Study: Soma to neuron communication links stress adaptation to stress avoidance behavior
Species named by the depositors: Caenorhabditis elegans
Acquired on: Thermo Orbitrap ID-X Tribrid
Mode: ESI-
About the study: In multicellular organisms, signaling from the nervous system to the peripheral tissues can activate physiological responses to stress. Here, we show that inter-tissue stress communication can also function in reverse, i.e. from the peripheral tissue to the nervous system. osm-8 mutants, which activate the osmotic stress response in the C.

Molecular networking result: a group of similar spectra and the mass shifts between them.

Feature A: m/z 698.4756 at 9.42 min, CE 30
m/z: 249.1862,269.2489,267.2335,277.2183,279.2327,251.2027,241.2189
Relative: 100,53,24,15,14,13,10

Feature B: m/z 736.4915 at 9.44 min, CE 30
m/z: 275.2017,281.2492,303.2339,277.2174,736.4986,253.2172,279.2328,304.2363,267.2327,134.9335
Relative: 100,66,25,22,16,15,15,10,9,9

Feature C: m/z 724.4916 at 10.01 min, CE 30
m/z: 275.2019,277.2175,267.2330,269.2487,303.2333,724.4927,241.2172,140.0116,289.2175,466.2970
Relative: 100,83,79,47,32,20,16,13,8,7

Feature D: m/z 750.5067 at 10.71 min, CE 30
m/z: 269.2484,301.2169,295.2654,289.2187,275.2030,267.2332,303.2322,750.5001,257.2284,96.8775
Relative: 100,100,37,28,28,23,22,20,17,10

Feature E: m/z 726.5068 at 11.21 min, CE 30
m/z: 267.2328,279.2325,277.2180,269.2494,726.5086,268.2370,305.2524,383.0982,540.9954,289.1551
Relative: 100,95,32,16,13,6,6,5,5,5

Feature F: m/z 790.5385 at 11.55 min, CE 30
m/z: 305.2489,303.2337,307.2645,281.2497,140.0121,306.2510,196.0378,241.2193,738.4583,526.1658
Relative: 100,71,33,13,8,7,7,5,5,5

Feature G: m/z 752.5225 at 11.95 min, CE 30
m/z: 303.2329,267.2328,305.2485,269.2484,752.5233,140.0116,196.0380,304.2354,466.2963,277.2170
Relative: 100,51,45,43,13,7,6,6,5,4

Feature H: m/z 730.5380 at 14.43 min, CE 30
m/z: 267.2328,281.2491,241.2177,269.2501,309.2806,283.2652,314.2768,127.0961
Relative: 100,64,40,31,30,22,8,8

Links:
G = C +C2H4 (28.0309)
G = A +C4H6 (54.0469)
G = D +H2 (2.0158)
F = G +C3H2 (38.0159)
B = C +C (11.9999)
E = C +H2 (2.0152)
H = A +C2H8 (32.0624)

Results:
G: Level 3: PE 37:4 | C42H76NO8P | [M-H]-. Only the total of carbons and double bonds is known.
C: [M-H]- of PE 35:4, C40H72NO8P (rule-based lipid annotation). Sum composition; the individual chains are not resolved.
A: Likely formula C38H70NO8P ([M-H]-, ion C38H69NO8P-). Class: Glycerophospholipids.
D: Likely formula C42H74NO8P ([M-H]-, ion C42H73NO8P-). Class: Glycerophospholipids.
F: [M-H]- of PE 20:3_20:3, C45H78NO8P (rule-based lipid annotation).
B: Likely formula C41H72NO8P ([M-H]-, ion C41H71NO8P-). Class: Glycerophospholipids.
E: Likely formula C40H74NO8P ([M-H]-, ion C40H73NO8P-). Class: Glycerophospholipids.
H: Likely formula C40H78NO8P ([M-H]-, ion C40H77NO8P-). Class: Glycerophospholipids.
